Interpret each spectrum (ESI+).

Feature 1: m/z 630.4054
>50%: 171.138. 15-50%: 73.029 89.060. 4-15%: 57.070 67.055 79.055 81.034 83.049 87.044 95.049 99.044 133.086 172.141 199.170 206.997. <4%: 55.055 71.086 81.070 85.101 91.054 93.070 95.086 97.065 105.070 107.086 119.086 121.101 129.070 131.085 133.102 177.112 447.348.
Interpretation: Fragments: 171.138 C10H19O2+, 99.044 C5H7O2+, 89.060 C4H9O2+, 81.034 C5H5O+, 79.055 C6H7+, 73.029 C3H5O2+. Ion C29H60NO13+, likely [M+NH4]+ of C29H56O13; structure open. Retention 348 s.
Structure candidates for C29H56O13 [M+NH4]+, most likely first: 0.42 CCCCCCCC(=O)OCCOCCOCCOCCOCCOCCOCCOCCOCCOCCC(=O)O | 0.14 CCCCCCCC(=O)OCCOCCOCCOCCOCCOCCOCCOCCOCCOCC(=O)OC | 0.08 CCCCC(CC)C(=O)OCCOCCOCCOCCOCCOCCOCCOCCOCCOCCC(=O)O | 0.36 something else

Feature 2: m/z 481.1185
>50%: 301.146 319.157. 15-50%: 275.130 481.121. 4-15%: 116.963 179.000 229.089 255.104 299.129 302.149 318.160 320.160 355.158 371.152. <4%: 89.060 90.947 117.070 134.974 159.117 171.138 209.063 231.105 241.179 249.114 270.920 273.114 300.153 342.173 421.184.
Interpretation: Unassigned. Retention 330 s.

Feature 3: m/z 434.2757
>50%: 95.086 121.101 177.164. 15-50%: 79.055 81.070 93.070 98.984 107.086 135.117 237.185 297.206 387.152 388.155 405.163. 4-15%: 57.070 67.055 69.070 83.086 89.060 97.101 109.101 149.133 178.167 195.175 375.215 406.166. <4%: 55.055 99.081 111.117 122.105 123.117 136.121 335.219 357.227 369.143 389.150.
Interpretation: Fragments: 177.164 C13H21+, 121.101 C9H13+. Ion C21H40NO8+, likely [M+NH4]+ of C21H36O8; structure open. Retention 369 s.

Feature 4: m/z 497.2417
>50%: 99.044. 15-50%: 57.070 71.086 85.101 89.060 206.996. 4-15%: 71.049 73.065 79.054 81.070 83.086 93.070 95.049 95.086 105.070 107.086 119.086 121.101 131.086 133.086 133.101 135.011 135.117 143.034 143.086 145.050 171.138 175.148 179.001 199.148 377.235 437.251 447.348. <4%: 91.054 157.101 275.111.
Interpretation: Ion formula C22H41O10S+; adduct and structure open. This ion alone may not settle the call. Retention 338 s.

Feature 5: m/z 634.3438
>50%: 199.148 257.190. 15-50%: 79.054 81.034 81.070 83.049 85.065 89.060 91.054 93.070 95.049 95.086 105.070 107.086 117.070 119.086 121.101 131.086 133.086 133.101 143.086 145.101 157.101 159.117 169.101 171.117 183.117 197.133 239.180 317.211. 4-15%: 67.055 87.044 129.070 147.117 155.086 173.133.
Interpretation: Fragment formulas: 257.190 C18H25O+, 239.180 C18H23+, 199.148 C15H19+, 183.117 C14H15+. Ion C30H52NO13+, likely [M+NH4]+ of C30H48O13; structure open. Retention 343 s.

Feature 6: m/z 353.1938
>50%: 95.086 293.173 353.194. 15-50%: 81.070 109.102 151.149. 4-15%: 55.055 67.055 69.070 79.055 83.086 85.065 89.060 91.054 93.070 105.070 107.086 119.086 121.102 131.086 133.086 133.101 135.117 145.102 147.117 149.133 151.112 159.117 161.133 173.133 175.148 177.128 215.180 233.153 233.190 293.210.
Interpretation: Ion C17H30NaO6+, likely [M+Na]+ of C17H30O6; structure open. Retention 362 s.

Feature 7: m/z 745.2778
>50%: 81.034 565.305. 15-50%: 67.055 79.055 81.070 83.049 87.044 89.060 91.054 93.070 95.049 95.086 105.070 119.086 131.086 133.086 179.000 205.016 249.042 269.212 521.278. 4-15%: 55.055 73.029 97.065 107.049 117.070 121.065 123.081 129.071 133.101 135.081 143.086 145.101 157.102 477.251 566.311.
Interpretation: Peaks explained: 269.212 C16H29O3+, 89.060 C4H9O2+, 81.034 C5H5O+. Precursor ion composition C29H50N2O18P+; no structure assigned. Retention 349 s.

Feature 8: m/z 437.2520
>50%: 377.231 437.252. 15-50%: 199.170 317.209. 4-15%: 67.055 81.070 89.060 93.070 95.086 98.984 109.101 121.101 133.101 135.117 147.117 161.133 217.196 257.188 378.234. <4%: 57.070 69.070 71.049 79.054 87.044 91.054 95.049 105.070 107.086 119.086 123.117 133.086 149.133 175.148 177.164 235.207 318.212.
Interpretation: Ion C22H38NaO7+, likely [M+Na]+ of C22H38O7; structure open. Retention 366 s.

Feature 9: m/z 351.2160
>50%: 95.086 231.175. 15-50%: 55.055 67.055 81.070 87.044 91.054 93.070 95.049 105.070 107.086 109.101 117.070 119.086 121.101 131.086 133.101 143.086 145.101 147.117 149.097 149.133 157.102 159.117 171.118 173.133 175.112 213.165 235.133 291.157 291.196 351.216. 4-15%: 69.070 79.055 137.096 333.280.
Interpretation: Ion C20H31O5+, likely [M+H]+ of C20H30O5; structure open. Retention 342 s.

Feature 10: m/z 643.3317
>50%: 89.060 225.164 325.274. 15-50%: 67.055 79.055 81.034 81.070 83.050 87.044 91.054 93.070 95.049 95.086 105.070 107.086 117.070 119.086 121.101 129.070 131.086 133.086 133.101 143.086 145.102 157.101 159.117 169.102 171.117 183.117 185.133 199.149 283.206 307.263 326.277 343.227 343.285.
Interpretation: Ion formula C32H51O13+; adduct and structure open. Retention 356 s.

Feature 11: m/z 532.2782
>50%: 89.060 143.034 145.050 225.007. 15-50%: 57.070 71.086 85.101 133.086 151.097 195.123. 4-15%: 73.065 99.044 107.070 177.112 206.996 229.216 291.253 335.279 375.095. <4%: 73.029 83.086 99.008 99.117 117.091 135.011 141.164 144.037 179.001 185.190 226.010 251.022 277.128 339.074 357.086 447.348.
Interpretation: Ion C22H46NO11S+, likely [M+NH4]+ of C22H42O11S; structure open. Retention 339 s.

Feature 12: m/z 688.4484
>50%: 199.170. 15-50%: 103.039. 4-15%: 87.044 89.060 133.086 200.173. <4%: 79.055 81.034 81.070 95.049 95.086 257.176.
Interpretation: Peaks explained: 199.170 C12H23O2+, 103.039 C4H7O3+, 89.060 C4H9O2+. Ion C32H66NO14+, likely [M+NH4]+ of C32H62O14; structure open. Retention 364 s.
Structure candidates for C32H62O14 [M+NH4]+, most likely first: 0.50 CCCCCCCCCC(=O)OCCOCCOCCOCCOCCOCCOCCOCCOCCOCCOCC(=O)O | 0.05 CCCCCCCCCC(=O)OCCOC(=O)COCCOCCOCCOCCOCCOCCOCCOCCOCCO (in silico) | 0.45 something else

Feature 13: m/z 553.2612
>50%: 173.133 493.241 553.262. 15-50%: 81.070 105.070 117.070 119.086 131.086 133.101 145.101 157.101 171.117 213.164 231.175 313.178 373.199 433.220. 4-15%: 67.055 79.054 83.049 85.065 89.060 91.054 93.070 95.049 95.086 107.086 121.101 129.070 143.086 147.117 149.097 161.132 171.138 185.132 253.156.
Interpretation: Ion C26H42NaO11+, likely [M+Na]+ of C26H42O11; structure open. Retention 329 s.

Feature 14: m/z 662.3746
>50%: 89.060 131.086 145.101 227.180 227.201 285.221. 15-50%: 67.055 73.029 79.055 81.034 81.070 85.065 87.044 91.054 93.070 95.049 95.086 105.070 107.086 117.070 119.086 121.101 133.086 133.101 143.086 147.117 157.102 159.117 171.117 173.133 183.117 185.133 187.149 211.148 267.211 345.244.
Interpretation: Ion C32H56NO13+, likely [M+NH4]+ of C32H52O13; structure open. Retention 365 s.

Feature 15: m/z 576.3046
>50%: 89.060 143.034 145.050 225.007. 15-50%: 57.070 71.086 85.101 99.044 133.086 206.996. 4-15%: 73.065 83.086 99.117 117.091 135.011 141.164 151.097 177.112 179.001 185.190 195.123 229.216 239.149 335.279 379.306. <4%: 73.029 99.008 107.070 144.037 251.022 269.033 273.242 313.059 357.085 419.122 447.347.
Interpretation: Ion C24H50NO12S+, likely [M+NH4]+ of C24H46O12S; structure open. Retention 342 s.

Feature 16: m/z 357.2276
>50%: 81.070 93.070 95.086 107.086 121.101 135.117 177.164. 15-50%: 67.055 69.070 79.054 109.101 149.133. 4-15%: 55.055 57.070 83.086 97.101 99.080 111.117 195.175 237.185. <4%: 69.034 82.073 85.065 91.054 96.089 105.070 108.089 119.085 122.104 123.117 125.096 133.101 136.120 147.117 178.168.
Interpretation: Ion C19H33O6+, likely [M+H]+ of C19H32O6; structure open. Retention 370 s.

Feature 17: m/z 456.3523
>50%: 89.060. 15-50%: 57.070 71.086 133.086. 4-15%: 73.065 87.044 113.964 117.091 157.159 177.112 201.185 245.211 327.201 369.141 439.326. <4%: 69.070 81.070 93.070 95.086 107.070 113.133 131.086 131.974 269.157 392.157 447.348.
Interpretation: Fragment formulas: 89.060 C4H9O2+, 71.086 C5H11+, 57.070 C4H9+. Ion C22H50NO8+, likely [M+NH4]+ of C22H46O8; structure open. Likely class: Organooxygen compounds. Retention 331 s.
Structure candidates for C22H46O8 [M+NH4]+, most likely first: 0.37 CCCCCCCCOCCOCCOCCOCCOCCOCCOCCO | 0.04 CCCCC(CC)COCCOCCOCCOCCOCCOCCOCCO | 0.59 something else

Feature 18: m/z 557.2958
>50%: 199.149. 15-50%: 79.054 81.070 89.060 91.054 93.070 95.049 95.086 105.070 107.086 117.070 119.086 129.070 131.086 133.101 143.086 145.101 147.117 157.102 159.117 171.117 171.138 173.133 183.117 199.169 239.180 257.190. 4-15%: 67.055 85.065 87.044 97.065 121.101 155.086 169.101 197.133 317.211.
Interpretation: Ion C28H45O11+, likely [M+H]+ of C28H44O11; structure open. Retention 346 s.

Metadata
Instrument: Q Exactive
Study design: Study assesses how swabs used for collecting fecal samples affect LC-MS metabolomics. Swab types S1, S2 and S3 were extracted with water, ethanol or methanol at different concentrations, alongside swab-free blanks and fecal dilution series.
Method: C18 RP-UHPLC Q Exactive positive
Run type: blank
Study: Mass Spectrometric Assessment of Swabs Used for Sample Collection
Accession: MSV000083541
